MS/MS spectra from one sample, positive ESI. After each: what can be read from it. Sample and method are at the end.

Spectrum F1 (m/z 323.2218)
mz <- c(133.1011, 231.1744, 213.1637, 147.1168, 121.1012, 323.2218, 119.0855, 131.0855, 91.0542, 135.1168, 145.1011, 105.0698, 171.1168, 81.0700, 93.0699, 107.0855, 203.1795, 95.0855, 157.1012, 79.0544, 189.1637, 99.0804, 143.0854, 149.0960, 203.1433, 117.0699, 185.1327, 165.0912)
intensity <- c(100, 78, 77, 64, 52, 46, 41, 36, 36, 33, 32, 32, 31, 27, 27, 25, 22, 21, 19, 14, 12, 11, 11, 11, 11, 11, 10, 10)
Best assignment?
The ion is C19H31O4+. It comes off at 9.3 min.
Peaks: 323.2218 C19H31O4+ (precursor); 231.1744 C16H23O+ (loss of C3H8O3); 213.1637 C16H21+ (loss of C3H10O4); 203.1795 C15H23+ (loss of C4H8O4); 203.1433 C14H19O+ (loss of C5H12O3); 189.1637 C14H21+ (loss of C5H10O4); 171.1168 C13H15+ (loss of C6H16O4); 165.0912 C10H13O2+ (loss of C9H18O2); 157.1012 C12H13+ (loss of C7H18O4); 149.0960 C10H13O+ (loss of C9H18O3); 147.1168 C11H15+ (loss of C8H16O4); 145.1011 C11H13+ (loss of C8H18O4); 143.0854 C11H11+ (loss of C8H20O4); 135.1168 C10H15+ (loss of C9H16O4); 133.1011 C10H13+ (loss of C9H18O4); 131.0855 C10H11+ (loss of C9H20O4); 121.1012 C9H13+; 119.0855 C9H11+; 117.0699 C9H9+; 107.0855 C8H11+; 105.0698 C8H9+; 99.0804 C6H11O+; 95.0855 C7H11+; 93.0699 C7H9+; 91.0542 C7H7+; 81.0700 C6H9+; 79.0544 C6H7+

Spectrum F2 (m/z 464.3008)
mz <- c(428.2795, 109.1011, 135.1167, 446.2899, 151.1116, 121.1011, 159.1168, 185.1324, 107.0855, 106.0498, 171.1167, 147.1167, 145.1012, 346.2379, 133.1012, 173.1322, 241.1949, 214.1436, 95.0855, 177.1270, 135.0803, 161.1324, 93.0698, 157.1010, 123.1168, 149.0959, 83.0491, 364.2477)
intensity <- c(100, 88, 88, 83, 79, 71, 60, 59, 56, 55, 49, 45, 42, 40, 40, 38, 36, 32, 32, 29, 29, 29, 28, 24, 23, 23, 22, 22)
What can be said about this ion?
The ion is C26H42NO6+. It comes off at 9.5 min.
Peaks: 446.2899 C26H40NO5+ (loss of H2O); 428.2795 C26H38NO4+ (loss of 2 H2O); 364.2477 C21H34NO4+ (loss of C5H8O2); 346.2379 C21H32NO3+ (loss of C5H10O3); 241.1949 C18H25+; 214.1436 C11H20NO3+; 185.1324 C14H17+; 177.1270 C12H17O+; 173.1322 C13H17+; 171.1167 C13H15+; 161.1324 C12H17+; 159.1168 C12H15+; 157.1010 C12H13+; 151.1116 C10H15O+; 149.0959 C10H13O+; 147.1167 C11H15+; 145.1012 C11H13+; 135.1167 C10H15+; 135.0803 C9H11O+; 133.1012 C10H13+; 123.1168 C9H15+; 121.1011 C9H13+; 109.1011 C8H13+; 107.0855 C8H11+; 106.0498 C3H8NO3+; 95.0855 C7H11+; 93.0698 C7H9+; 83.0491 C5H7O+

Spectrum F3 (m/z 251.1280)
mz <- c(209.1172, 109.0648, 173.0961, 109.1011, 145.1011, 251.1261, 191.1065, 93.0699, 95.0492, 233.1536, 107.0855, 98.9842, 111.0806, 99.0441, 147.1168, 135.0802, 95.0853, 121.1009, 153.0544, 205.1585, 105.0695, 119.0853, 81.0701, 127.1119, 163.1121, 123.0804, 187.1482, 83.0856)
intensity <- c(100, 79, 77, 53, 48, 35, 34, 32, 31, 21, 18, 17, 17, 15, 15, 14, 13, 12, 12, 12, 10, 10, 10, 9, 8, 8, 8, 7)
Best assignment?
The ion is C14H19O4+. It comes off at 9.3 min.
Peaks: 251.1261 C14H19O4+ (precursor); 209.1172 C12H17O3+ (loss of C2H2O); 191.1065 C12H15O2+ (loss of C2H4O2); 173.0961 C12H13O+ (loss of C2H6O3); 163.1121 C11H15O+ (loss of C3H4O3); 153.0544 C8H9O3+ (loss of C6H10O); 147.1168 C11H15+ (loss of C3H4O4); 145.1011 C11H13+ (loss of C3H6O4); 135.0802 C9H11O+ (loss of C5H8O3); 127.1119 C8H15O+ (loss of C6H4O3); 123.0804 C8H11O+ (loss of C6H8O3); 121.1009 C9H13+ (loss of C5H6O4); 119.0853 C9H11+ (loss of C5H8O4); 111.0806 C7H11O+ (loss of C7H8O3); 109.1011 C8H13+ (loss of C6H6O4); 109.0648 C7H9O+ (loss of C7H10O3); 107.0855 C8H11+ (loss of C6H8O4); 105.0695 C8H9+ (loss of C6H10O4); 99.0441 C5H7O2+ (loss of C9H12O2); 95.0853 C7H11+ (loss of C7H8O4); 95.0492 C6H7O+ (loss of C8H12O3); 93.0699 C7H9+ (loss of C7H10O4); 83.0856 C6H11+ (loss of C8H8O4); 81.0701 C6H9+ (loss of C8H10O4)

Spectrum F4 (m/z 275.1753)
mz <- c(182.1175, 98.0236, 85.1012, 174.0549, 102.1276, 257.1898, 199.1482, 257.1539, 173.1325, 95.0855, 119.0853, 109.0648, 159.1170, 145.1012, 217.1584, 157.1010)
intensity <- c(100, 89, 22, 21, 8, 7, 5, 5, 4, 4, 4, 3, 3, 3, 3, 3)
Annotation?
Ion C16H23N2O2+, likely [M+H]+ of C16H22N2O2; structure open. Class: Benzene and substituted derivatives. It comes off at 9.7 min.
Peaks: 199.1482 C15H19+ (loss of CH4N2O2); 182.1175 C10H16NO2+ (loss of C6H7N); 174.0549 C10H8NO2+ (loss of C6H15N); 173.1325 C13H17+ (loss of C3H6N2O2); 102.1276 C6H16N+ (loss of C10H7NO2); 98.0236 C4H4NO2+ (loss of C12H19N); 95.0855 C7H11+ (loss of C9H12N2O2); 85.1012 C6H13+ (loss of C10H10N2O2)

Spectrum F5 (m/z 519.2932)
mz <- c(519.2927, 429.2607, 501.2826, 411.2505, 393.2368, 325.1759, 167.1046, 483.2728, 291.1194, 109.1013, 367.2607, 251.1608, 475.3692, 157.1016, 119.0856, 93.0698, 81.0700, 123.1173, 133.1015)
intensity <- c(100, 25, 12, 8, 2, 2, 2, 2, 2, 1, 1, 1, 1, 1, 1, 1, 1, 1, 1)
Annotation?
Ion C27H44NaO8+, likely [M+Na]+ of C27H44O8; structure open. It comes off at 9.3 min.
Peaks: 519.2927 C27H44NaO8+ (precursor); 501.2826 C27H42NaO7+ (loss of H2O); 429.2607 C24H38NaO5+ (loss of C3H6O3); 411.2505 C24H36NaO4+ (loss of C3H8O4); 367.2607 C23H36NaO2+ (loss of C4H8O6); 291.1194 C14H20NaO5+; 251.1608 C13H24NaO3+; 167.1046 C8H16NaO2+; 157.1016 C12H13+; 119.0856 C9H11+; 109.1013 C8H13+

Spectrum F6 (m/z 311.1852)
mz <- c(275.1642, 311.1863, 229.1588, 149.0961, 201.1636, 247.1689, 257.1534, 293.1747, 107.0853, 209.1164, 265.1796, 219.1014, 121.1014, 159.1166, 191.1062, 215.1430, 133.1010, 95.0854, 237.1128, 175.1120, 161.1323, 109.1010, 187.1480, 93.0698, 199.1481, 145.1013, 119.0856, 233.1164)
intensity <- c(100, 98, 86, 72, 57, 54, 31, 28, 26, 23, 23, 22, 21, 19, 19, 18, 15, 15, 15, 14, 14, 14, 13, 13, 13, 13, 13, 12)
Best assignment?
Ion C17H27O5+, likely [M+H]+ of C17H26O5; structure open. It comes off at 9.0 min.
Peaks: 311.1863 C17H27O5+ (precursor); 293.1747 C17H25O4+ (loss of H2O); 275.1642 C17H23O3+ (loss of 2 H2O); 265.1796 C16H25O3+ (loss of CH2O2); 257.1534 C17H21O2+ (loss of 3 H2O); 247.1689 C16H23O2+ (loss of CH2O2 + H2O); 237.1128 C13H17O4+ (loss of C4H10O); 233.1164 C14H17O3+ (loss of C3H10O2); 229.1588 C16H21O+ (loss of CH6O4); 215.1430 C15H19O+ (loss of C2H8O4); 209.1164 C12H17O3+ (loss of C5H10O2); 201.1636 C15H21+ (loss of C2H6O5); 199.1481 C15H19+ (loss of C2H8O5); 191.1062 C12H15O2+ (loss of C5H12O3); 187.1480 C14H19+ (loss of C3H8O5); 175.1120 C12H15O+ (loss of C5H12O4); 161.1323 C12H17+ (loss of C5H10O5); 159.1166 C12H15+ (loss of C5H12O5); 149.0961 C10H13O+ (loss of C7H14O4); 145.1013 C11H13+ (loss of C6H14O5); 133.1010 C10H13+ (loss of C7H14O5); 121.1014 C9H13+ (loss of C8H14O5); 119.0856 C9H11+ (loss of C8H16O5); 109.1010 C8H13+; 107.0853 C8H11+; 95.0854 C7H11+; 93.0698 C7H9+

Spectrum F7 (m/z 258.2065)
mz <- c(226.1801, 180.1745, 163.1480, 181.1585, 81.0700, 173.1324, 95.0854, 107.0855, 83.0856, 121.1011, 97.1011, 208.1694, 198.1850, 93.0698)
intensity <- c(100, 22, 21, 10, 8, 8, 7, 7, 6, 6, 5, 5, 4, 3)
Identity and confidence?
The ion is C14H28NO3+. Class: Fatty Acyls. It comes off at 9.1 min.
Peaks: 226.1801 C13H24NO2+ (loss of CH4O); 208.1694 C13H22NO+ (loss of CH6O2); 198.1850 C12H24NO+ (loss of C2H4O2); 181.1585 C12H21O+ (loss of C2H7NO2); 180.1745 C12H22N+ (loss of C2H6O3); 173.1324 C13H17+ (loss of CH11NO3); 163.1480 C12H19+ (loss of C2H9NO3); 121.1011 C9H13+ (loss of C5H15NO3); 107.0855 C8H11+ (loss of C6H17NO3); 97.1011 C7H13+ (loss of C7H15NO3); 95.0854 C7H11+ (loss of C7H17NO3); 83.0856 C6H11+ (loss of C8H17NO3); 81.0700 C6H9+ (loss of C8H19NO3)

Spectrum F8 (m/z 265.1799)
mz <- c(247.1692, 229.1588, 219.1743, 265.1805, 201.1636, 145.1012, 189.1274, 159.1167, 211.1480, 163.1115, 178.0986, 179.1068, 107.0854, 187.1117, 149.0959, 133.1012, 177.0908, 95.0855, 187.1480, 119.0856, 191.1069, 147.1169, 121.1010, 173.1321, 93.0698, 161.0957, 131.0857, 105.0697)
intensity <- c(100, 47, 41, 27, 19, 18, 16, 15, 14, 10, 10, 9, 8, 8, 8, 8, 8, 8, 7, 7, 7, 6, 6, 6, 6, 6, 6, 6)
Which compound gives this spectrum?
Ion C16H25O3+, likely [M+H]+ of C16H24O3; structure open. It comes off at 9.4 min.
Peaks: 265.1805 C16H25O3+ (precursor); 247.1692 C16H23O2+ (loss of H2O); 229.1588 C16H21O+ (loss of 2 H2O); 219.1743 C15H23O+ (loss of CH2O2); 211.1480 C16H19+ (loss of 3 H2O); 201.1636 C15H21+ (loss of CH2O2 + H2O); 191.1069 C12H15O2+ (loss of C4H10O); 189.1274 C13H17O+ (loss of C3H8O2); 187.1480 C14H19+ (loss of C2H6O3); 187.1117 C13H15O+ (loss of C3H10O2); 179.1068 C11H15O2+ (loss of C5H10O); 177.0908 C11H13O2+ (loss of C5H12O); 173.1321 C13H17+ (loss of C3H8O3); 163.1115 C11H15O+ (loss of C5H10O2); 161.0957 C11H13O+ (loss of C5H12O2); 159.1167 C12H15+ (loss of C4H10O3); 149.0959 C10H13O+ (loss of C6H12O2); 147.1169 C11H15+ (loss of C5H10O3); 145.1012 C11H13+ (loss of C5H12O3); 133.1012 C10H13+ (loss of C6H12O3); 131.0857 C10H11+ (loss of C6H14O3); 121.1010 C9H13+ (loss of C7H12O3); 119.0856 C9H11+ (loss of C7H14O3); 107.0854 C8H11+ (loss of C8H14O3); 105.0697 C8H9+ (loss of C8H16O3); 95.0855 C7H11+ (loss of C9H14O3); 93.0698 C7H9+ (loss of C9H16O3)

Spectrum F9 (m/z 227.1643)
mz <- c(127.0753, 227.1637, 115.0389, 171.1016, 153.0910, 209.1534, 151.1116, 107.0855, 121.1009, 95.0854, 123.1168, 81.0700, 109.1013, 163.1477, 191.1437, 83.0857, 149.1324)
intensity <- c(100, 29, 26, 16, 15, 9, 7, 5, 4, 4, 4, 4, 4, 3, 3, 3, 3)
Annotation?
The ion is C13H23O3+. It comes off at 9.4 min.
Peaks: 227.1637 C13H23O3+ (precursor); 209.1534 C13H21O2+ (loss of H2O); 171.1016 C9H15O3+ (loss of C4H8); 153.0910 C9H13O2+ (loss of C4H10O); 151.1116 C10H15O+ (loss of C3H8O2); 127.0753 C7H11O2+ (loss of C6H12O); 121.1009 C9H13+ (loss of C4H10O3); 115.0389 C5H7O3+ (loss of C8H16); 107.0855 C8H11+ (loss of C5H12O3)

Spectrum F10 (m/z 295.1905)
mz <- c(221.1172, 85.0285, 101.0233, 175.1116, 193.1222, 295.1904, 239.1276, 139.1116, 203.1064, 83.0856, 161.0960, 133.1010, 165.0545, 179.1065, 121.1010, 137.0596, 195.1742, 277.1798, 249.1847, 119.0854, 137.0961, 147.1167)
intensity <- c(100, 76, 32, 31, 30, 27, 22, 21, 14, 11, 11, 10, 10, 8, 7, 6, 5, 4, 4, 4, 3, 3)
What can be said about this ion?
Ion C17H27O4+, likely [M+H]+ of C17H26O4; structure open. It comes off at 9.6 min.
Peaks: 295.1904 C17H27O4+ (precursor); 277.1798 C17H25O3+ (loss of H2O); 249.1847 C16H25O2+ (loss of CH2O2); 239.1276 C13H19O4+ (loss of C4H8); 221.1172 C13H17O3+ (loss of C4H10O); 195.1742 C13H23O+ (loss of C4H4O3); 193.1222 C12H17O2+ (loss of C5H10O2); 179.1065 C11H15O2+ (loss of C6H12O2); 175.1116 C12H15O+ (loss of C5H12O3); 165.0545 C9H9O3+ (loss of C8H18O); 161.0960 C11H13O+ (loss of C6H14O3); 139.1116 C9H15O+ (loss of C8H12O3); 137.0596 C8H9O2+ (loss of C9H18O2); 133.1010 C10H13+ (loss of C7H14O4); 121.1010 C9H13+ (loss of C8H14O4); 119.0854 C9H11+ (loss of C8H16O4); 101.0233 C4H5O3+ (loss of C13H22O); 85.0285 C4H5O2+; 83.0856 C6H11+

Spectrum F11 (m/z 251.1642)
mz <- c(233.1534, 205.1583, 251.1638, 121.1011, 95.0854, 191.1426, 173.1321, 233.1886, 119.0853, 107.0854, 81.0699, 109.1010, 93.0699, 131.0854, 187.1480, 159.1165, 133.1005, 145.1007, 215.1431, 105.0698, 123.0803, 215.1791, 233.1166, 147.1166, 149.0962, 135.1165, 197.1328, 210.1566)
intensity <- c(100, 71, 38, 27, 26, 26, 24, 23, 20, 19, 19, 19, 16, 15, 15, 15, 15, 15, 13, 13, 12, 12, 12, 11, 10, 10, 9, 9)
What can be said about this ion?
Ion C15H23O3+, likely [M+H]+ of C15H22O3; structure open. It comes off at 9.0 min.
Peaks: 251.1638 C15H23O3+ (precursor); 233.1534 C15H21O2+ (loss of H2O); 215.1431 C15H19O+ (loss of 2 H2O); 205.1583 C14H21O+ (loss of CH2O2); 197.1328 C15H17+ (loss of 3 H2O); 191.1426 C13H19O+ (loss of C2H4O2); 187.1480 C14H19+ (loss of CH2O2 + H2O); 173.1321 C13H17+ (loss of C2H6O3); 159.1165 C12H15+ (loss of C3H8O3); 149.0962 C10H13O+ (loss of C5H10O2); 147.1166 C11H15+ (loss of C4H8O3); 145.1007 C11H13+ (loss of C4H10O3); 135.1165 C10H15+ (loss of C5H8O3); 133.1005 C10H13+ (loss of C5H10O3); 131.0854 C10H11+ (loss of C5H12O3); 123.0803 C8H11O+ (loss of C7H12O2); 121.1011 C9H13+ (loss of C6H10O3); 119.0853 C9H11+ (loss of C6H12O3); 109.1010 C8H13+ (loss of C7H10O3); 107.0854 C8H11+ (loss of C7H12O3); 105.0698 C8H9+ (loss of C7H14O3); 95.0854 C7H11+ (loss of C8H12O3); 93.0699 C7H9+ (loss of C8H14O3); 81.0699 C6H9+ (loss of C9H14O3)

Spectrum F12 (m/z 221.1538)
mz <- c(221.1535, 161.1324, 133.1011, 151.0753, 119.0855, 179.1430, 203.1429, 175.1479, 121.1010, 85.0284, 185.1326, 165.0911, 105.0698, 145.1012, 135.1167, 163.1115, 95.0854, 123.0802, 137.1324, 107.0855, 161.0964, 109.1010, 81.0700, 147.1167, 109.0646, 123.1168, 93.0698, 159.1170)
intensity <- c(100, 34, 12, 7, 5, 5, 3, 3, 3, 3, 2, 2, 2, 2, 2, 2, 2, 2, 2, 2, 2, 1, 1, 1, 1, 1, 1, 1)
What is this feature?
The ion is C14H21O2+. It comes off at 9.6 min.
Peaks: 221.1535 C14H21O2+ (precursor); 203.1429 C14H19O+ (loss of H2O); 185.1326 C14H17+ (loss of 2 H2O); 179.1430 C12H19O+ (loss of C2H2O); 175.1479 C13H19+ (loss of CH2O2); 165.0911 C10H13O2+ (loss of C4H8); 163.1115 C11H15O+ (loss of C3H6O); 161.1324 C12H17+ (loss of C2H4O2); 161.0964 C11H13O+ (loss of C3H8O); 151.0753 C9H11O2+ (loss of C5H10); 145.1012 C11H13+ (loss of C3H8O2); 137.1324 C10H17+ (loss of C4H4O2); 135.1167 C10H15+ (loss of C4H6O2); 133.1011 C10H13+ (loss of C4H8O2); 123.0802 C8H11O+ (loss of C6H10O); 121.1010 C9H13+ (loss of C5H8O2); 119.0855 C9H11+ (loss of C5H10O2); 109.1010 C8H13+ (loss of C6H8O2); 107.0855 C8H11+ (loss of C6H10O2); 105.0698 C8H9+ (loss of C6H12O2); 95.0854 C7H11+ (loss of C7H10O2); 85.0284 C4H5O2+ (loss of C10H16); 81.0700 C6H9+ (loss of C8H12O2)

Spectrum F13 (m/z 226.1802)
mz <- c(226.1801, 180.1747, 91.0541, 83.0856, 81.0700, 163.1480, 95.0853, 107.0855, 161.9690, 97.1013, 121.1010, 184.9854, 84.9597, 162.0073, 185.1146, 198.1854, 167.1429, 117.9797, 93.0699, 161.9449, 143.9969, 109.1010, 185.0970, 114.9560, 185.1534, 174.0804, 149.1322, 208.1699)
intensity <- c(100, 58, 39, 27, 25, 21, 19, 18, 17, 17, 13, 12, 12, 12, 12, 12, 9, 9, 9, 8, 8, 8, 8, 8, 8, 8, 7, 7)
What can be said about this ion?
The ion is C13H24NO2+. It comes off at 9.1 min.
Candidates, with the chance of each: 13-amino-13-oxotridecanoic acid, NC(=O)CCCCCCCCCCCC(=O)O as [M+H-H2O]+ (in silico) (0.07); 12-cyanododecanoic acid, N#CCCCCCCCCCCCC(=O)O as [M+H]+ (0.04); something else (0.89)
Peaks: 226.1801 C13H24NO2+ (precursor); 208.1699 C13H22NO+ (loss of H2O); 198.1854 C12H24NO+ (loss of CO); 185.1534 C11H21O2+ (loss of C2H3N); 180.1747 C12H22N+ (loss of CH2O2); 167.1429 C11H19O+ (loss of C2H5NO); 163.1480 C12H19+ (loss of CH5NO2); 149.1322 C11H17+ (loss of C2H7NO2); 121.1010 C9H13+ (loss of C4H11NO2); 109.1010 C8H13+ (loss of C5H11NO2); 107.0855 C8H11+ (loss of C5H13NO2); 97.1013 C7H13+ (loss of C6H11NO2); 95.0853 C7H11+ (loss of C6H13NO2); 93.0699 C7H9+ (loss of C6H15NO2); 91.0541 C7H7+ (loss of C6H17NO2); 83.0856 C6H11+ (loss of C7H13NO2); 81.0700 C6H9+ (loss of C7H15NO2)

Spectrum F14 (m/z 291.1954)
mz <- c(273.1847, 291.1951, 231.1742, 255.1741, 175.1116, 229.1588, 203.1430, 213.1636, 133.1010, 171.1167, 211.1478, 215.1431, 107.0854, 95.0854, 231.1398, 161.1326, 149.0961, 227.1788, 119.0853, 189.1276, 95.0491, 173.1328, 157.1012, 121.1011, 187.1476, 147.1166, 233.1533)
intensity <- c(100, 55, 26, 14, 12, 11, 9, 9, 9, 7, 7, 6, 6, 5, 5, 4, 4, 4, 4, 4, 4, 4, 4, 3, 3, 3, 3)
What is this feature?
Ion C18H27O3+, likely [M+H]+ of C18H26O3; structure open. It comes off at 9.0 min.
Peaks: 291.1951 C18H27O3+ (precursor); 273.1847 C18H25O2+ (loss of H2O); 255.1741 C18H23O+ (loss of 2 H2O); 231.1742 C16H23O+ (loss of C2H4O2); 229.1588 C16H21O+ (loss of C2H6O2); 227.1788 C17H23+ (loss of CH2O2 + H2O); 215.1431 C15H19O+ (loss of C3H8O2); 213.1636 C16H21+ (loss of C2H6O3); 211.1478 C16H19+ (loss of C2H8O3); 203.1430 C14H19O+ (loss of C4H8O2); 175.1116 C12H15O+ (loss of C6H12O2); 171.1167 C13H15+ (loss of C5H12O3); 161.1326 C12H17+ (loss of C6H10O3); 149.0961 C10H13O+ (loss of C8H14O2); 133.1010 C10H13+ (loss of C8H14O3); 107.0854 C8H11+ (loss of C10H16O3); 95.0854 C7H11+ (loss of C11H16O3)

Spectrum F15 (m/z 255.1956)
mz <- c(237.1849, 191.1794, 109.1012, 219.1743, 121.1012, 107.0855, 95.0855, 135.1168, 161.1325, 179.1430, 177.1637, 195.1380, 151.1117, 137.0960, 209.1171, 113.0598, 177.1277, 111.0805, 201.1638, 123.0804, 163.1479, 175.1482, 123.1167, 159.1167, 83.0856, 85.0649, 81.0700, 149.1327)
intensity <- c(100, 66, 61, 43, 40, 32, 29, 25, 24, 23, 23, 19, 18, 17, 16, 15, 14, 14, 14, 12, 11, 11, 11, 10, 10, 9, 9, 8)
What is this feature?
The ion is C15H27O3+. It comes off at 9.2 min.
Peaks: 237.1849 C15H25O2+ (loss of H2O); 219.1743 C15H23O+ (loss of 2 H2O); 201.1638 C15H21+ (loss of 3 H2O); 195.1380 C12H19O2+ (loss of C3H8O); 191.1794 C14H23+ (loss of CH2O2 + H2O); 179.1430 C12H19O+ (loss of C3H8O2); 177.1637 C13H21+ (loss of C2H6O3); 177.1277 C12H17O+ (loss of C3H10O2); 175.1482 C13H19+ (loss of C2H8O3); 163.1479 C12H19+ (loss of C3H8O3); 161.1325 C12H17+ (loss of C3H10O3); 159.1167 C12H15+ (loss of C3H12O3); 151.1117 C10H15O+ (loss of C5H12O2); 149.1327 C11H17+ (loss of C4H10O3); 137.0960 C9H13O+ (loss of C6H14O2); 135.1168 C10H15+ (loss of C5H12O3); 123.1167 C9H15+ (loss of C6H12O3); 123.0804 C8H11O+ (loss of C7H16O2); 121.1012 C9H13+ (loss of C6H14O3); 113.0598 C6H9O2+ (loss of C9H18O); 111.0805 C7H11O+ (loss of C8H16O2); 109.1012 C8H13+ (loss of C7H14O3); 107.0855 C8H11+ (loss of C7H16O3); 95.0855 C7H11+ (loss of C8H16O3); 85.0649 C5H9O+ (loss of C10H18O2); 83.0856 C6H11+ (loss of C9H16O3); 81.0700 C6H9+ (loss of C9H18O3)

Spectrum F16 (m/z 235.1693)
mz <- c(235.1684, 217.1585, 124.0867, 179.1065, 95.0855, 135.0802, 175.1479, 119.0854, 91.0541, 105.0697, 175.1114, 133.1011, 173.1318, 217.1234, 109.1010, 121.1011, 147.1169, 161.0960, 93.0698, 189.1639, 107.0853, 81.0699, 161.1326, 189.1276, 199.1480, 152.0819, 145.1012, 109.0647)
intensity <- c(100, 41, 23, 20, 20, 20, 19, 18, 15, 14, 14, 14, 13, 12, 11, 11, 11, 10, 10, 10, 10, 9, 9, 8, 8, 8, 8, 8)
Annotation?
The ion is C15H23O2+. It comes off at 9.0 min.
Peaks: 235.1684 C15H23O2+ (precursor); 217.1585 C15H21O+ (loss of H2O); 199.1480 C15H19+ (loss of 2 H2O); 189.1639 C14H21+ (loss of CH2O2); 189.1276 C13H17O+ (loss of C2H6O); 179.1065 C11H15O2+ (loss of C4H8); 175.1479 C13H19+ (loss of C2H4O2); 175.1114 C12H15O+ (loss of C3H8O); 173.1318 C13H17+ (loss of C2H6O2); 161.1326 C12H17+ (loss of C3H6O2); 161.0960 C11H13O+ (loss of C4H10O); 147.1169 C11H15+ (loss of C4H8O2); 145.1012 C11H13+ (loss of C4H10O2); 135.0802 C9H11O+ (loss of C6H12O); 133.1011 C10H13+ (loss of C5H10O2); 121.1011 C9H13+ (loss of C6H10O2); 119.0854 C9H11+ (loss of C6H12O2); 109.1010 C8H13+ (loss of C7H10O2); 109.0647 C7H9O+ (loss of C8H14O); 107.0853 C8H11+ (loss of C7H12O2); 105.0697 C8H9+ (loss of C7H14O2); 95.0855 C7H11+ (loss of C8H12O2); 93.0698 C7H9+ (loss of C8H14O2); 91.0541 C7H7+ (loss of C8H16O2); 81.0699 C6H9+ (loss of C9H14O2)

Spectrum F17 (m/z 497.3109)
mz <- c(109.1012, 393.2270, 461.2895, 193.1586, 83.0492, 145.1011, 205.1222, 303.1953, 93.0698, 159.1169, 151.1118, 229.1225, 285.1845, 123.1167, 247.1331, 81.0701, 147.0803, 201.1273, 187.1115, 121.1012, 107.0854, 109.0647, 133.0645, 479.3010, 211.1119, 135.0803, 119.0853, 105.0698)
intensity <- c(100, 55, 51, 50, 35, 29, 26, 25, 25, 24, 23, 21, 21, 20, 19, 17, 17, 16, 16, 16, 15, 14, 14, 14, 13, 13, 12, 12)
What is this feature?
The ion is C27H45O8+. It comes off at 9.3 min.
Peaks: 479.3010 C27H43O7+ (loss of H2O); 461.2895 C27H41O6+ (loss of 2 H2O); 393.2270 C22H33O6+ (loss of C5H12O2); 303.1953 C19H27O3+ (loss of C8H18O5); 247.1331 C15H19O3+; 229.1225 C15H17O2+; 211.1119 C15H15O+; 205.1222 C13H17O2+; 201.1273 C14H17O+; 193.1586 C13H21O+; 187.1115 C13H15O+; 159.1169 C12H15+; 151.1118 C10H15O+; 147.0803 C10H11O+; 145.1011 C11H13+; 135.0803 C9H11O+; 133.0645 C9H9O+; 123.1167 C9H15+; 121.1012 C9H13+; 119.0853 C9H11+; 109.1012 C8H13+; 109.0647 C7H9O+; 107.0854 C8H11+; 105.0698 C8H9+; 93.0698 C7H9+; 83.0492 C5H7O+; 81.0701 C6H9+

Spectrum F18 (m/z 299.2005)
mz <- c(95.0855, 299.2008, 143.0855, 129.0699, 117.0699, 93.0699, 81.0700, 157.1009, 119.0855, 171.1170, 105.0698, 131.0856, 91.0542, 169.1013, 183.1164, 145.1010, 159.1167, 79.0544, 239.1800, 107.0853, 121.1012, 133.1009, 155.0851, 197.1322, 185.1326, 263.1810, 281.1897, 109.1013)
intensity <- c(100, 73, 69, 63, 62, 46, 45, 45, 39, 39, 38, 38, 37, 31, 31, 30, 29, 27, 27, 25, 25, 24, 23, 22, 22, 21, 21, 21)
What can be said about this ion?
The ion is C20H27O2+. It comes off at 9.0 min.
Peaks: 299.2008 C20H27O2+ (precursor); 281.1897 C20H25O+ (loss of H2O); 239.1800 C18H23+ (loss of C2H4O2); 197.1322 C15H17+ (loss of C5H10O2); 185.1326 C14H17+ (loss of C6H10O2); 183.1164 C14H15+ (loss of C6H12O2); 171.1170 C13H15+ (loss of C7H12O2); 169.1013 C13H13+ (loss of C7H14O2); 159.1167 C12H15+ (loss of C8H12O2); 157.1009 C12H13+ (loss of C8H14O2); 155.0851 C12H11+ (loss of C8H16O2); 145.1010 C11H13+ (loss of C9H14O2); 143.0855 C11H11+ (loss of C9H16O2); 133.1009 C10H13+ (loss of C10H14O2); 131.0856 C10H11+ (loss of C10H16O2); 129.0699 C10H9+ (loss of C10H18O2); 121.1012 C9H13+ (loss of C11H14O2); 119.0855 C9H11+ (loss of C11H16O2); 117.0699 C9H9+ (loss of C11H18O2); 109.1013 C8H13+ (loss of C12H14O2); 107.0853 C8H11+ (loss of C12H16O2); 105.0698 C8H9+ (loss of C12H18O2); 95.0855 C7H11+; 93.0699 C7H9+; 91.0542 C7H7+; 81.0700 C6H9+; 79.0544 C6H7+

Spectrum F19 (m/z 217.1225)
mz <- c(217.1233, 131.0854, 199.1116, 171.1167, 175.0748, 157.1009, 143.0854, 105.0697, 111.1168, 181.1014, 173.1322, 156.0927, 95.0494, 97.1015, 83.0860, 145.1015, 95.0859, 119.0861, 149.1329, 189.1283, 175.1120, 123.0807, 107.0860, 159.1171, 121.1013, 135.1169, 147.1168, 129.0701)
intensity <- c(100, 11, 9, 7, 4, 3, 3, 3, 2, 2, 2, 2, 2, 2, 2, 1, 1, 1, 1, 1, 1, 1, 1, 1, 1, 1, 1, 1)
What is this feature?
The ion is C14H17O2+. It comes off at 9.6 min.
Peaks: 217.1233 C14H17O2+ (precursor); 199.1116 C14H15O+ (loss of H2O); 181.1014 C14H13+ (loss of 2 H2O); 175.1120 C12H15O+ (loss of C2H2O); 175.0748 C11H11O2+ (loss of C3H6); 173.1322 C13H17+ (loss of CO2); 171.1167 C13H15+ (loss of CH2O2); 159.1171 C12H15+ (loss of C2H2O2); 157.1009 C12H13+ (loss of C2H4O2); 156.0927 C12H12+•; 147.1168 C11H15+ (loss of C3H2O2); 145.1015 C11H13+ (loss of C3H4O2); 143.0854 C11H11+ (loss of C3H6O2); 135.1169 C10H15+ (loss of C4H2O2); 131.0854 C10H11+ (loss of C4H6O2); 129.0701 C10H9+ (loss of C4H8O2); 123.0807 C8H11O+ (loss of C6H6O); 121.1013 C9H13+ (loss of C5H4O2); 119.0861 C9H11+ (loss of C5H6O2); 107.0860 C8H11+ (loss of C6H6O2); 105.0697 C8H9+ (loss of C6H8O2); 97.1015 C7H13+ (loss of C7H4O2); 95.0859 C7H11+ (loss of C7H6O2); 95.0494 C6H7O+ (loss of C8H10O); 83.0860 C6H11+ (loss of C8H6O2)

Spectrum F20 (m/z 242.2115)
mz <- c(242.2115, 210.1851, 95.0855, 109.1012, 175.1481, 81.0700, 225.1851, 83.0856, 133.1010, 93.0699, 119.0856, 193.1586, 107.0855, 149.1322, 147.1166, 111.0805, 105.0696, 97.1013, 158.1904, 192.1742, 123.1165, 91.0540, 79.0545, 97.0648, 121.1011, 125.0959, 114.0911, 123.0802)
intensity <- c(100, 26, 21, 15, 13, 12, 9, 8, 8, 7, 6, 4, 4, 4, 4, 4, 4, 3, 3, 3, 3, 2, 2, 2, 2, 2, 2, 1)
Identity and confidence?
The ion is C14H28NO2+. It comes off at 9.3 min.
Peaks: 242.2115 C14H28NO2+ (precursor); 225.1851 C14H25O2+ (loss of NH3); 210.1851 C13H24NO+ (loss of CH4O); 193.1586 C13H21O+ (loss of CH7NO); 192.1742 C13H22N+ (loss of CH6O2); 175.1481 C13H19+ (loss of CH9NO2); 158.1904 C10H24N+ (loss of C4H4O2); 149.1322 C11H17+ (loss of C3H11NO2); 147.1166 C11H15+ (loss of C3H13NO2); 133.1010 C10H13+ (loss of C4H15NO2); 125.0959 C8H13O+ (loss of C6H15NO); 123.1165 C9H15+ (loss of C5H13NO2); 123.0802 C8H11O+ (loss of C6H17NO); 121.1011 C9H13+ (loss of C5H15NO2); 119.0856 C9H11+ (loss of C5H17NO2); 114.0911 C6H12NO+ (loss of C8H16O); 111.0805 C7H11O+ (loss of C7H17NO); 109.1012 C8H13+ (loss of C6H15NO2); 107.0855 C8H11+ (loss of C6H17NO2); 105.0696 C8H9+ (loss of C6H19NO2); 97.1013 C7H13+ (loss of C7H15NO2); 97.0648 C6H9O+ (loss of C8H19NO); 95.0855 C7H11+ (loss of C7H17NO2); 93.0699 C7H9+ (loss of C7H19NO2); 91.0540 C7H7+ (loss of C7H21NO2); 83.0856 C6H11+ (loss of C8H17NO2); 81.0700 C6H9+ (loss of C8H19NO2); 79.0545 C6H7+ (loss of C8H21NO2)

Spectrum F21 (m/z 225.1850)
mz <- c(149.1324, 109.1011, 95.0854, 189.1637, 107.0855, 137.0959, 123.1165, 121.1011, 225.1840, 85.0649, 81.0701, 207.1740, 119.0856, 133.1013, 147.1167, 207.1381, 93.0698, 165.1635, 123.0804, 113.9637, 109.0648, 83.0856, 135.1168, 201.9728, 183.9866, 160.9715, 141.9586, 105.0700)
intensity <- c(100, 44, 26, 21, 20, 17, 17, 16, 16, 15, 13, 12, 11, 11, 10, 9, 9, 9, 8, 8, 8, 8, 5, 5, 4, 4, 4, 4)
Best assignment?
The ion is C14H25O2+. It comes off at 9.5 min.
Peaks: 225.1840 C14H25O2+ (precursor); 207.1740 C14H23O+ (loss of H2O); 189.1637 C14H21+ (loss of 2 H2O); 165.1635 C12H21+ (loss of C2H4O2); 149.1324 C11H17+ (loss of C3H8O2); 147.1167 C11H15+ (loss of C3H10O2); 137.0959 C9H13O+ (loss of C5H12O); 135.1168 C10H15+ (loss of C4H10O2); 123.1165 C9H15+ (loss of C5H10O2); 123.0804 C8H11O+ (loss of C6H14O); 121.1011 C9H13+ (loss of C5H12O2); 119.0856 C9H11+ (loss of C5H14O2); 109.1011 C8H13+ (loss of C6H12O2); 109.0648 C7H9O+ (loss of C7H16O); 107.0855 C8H11+ (loss of C6H14O2); 105.0700 C8H9+ (loss of C6H16O2); 95.0854 C7H11+ (loss of C7H14O2); 93.0698 C7H9+ (loss of C7H16O2); 85.0649 C5H9O+ (loss of C9H16O); 83.0856 C6H11+ (loss of C8H14O2); 81.0701 C6H9+ (loss of C8H16O2)

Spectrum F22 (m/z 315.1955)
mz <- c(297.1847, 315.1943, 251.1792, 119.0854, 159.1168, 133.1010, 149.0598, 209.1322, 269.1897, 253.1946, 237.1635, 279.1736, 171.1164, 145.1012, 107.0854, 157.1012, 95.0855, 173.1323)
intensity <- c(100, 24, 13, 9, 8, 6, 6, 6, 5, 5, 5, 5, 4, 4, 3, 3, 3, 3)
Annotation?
The ion is C20H27O3+. It comes off at 9.1 min.
Peaks: 315.1943 C20H27O3+ (precursor); 297.1847 C20H25O2+ (loss of H2O); 279.1736 C20H23O+ (loss of 2 H2O); 269.1897 C19H25O+ (loss of CH2O2); 253.1946 C19H25+ (loss of CH2O3); 251.1792 C19H23+ (loss of CH2O2 + H2O); 237.1635 C18H21+ (loss of C2H6O3); 209.1322 C16H17+ (loss of C4H10O3); 159.1168 C12H15+ (loss of C8H12O3); 149.0598 C9H9O2+ (loss of C11H18O); 133.1010 C10H13+ (loss of C10H14O3); 119.0854 C9H11+ (loss of C11H16O3)

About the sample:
Source given for the study: environmental samples
MS platform: Q Exactive
Preparation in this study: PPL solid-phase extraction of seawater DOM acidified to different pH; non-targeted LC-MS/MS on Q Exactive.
Material: seawater dissolved organic matter
Treatment: sample pH 6 before extraction
Setting: coastal pier, seawater
Extract: PPL solid-phase extraction at pH 6
Title: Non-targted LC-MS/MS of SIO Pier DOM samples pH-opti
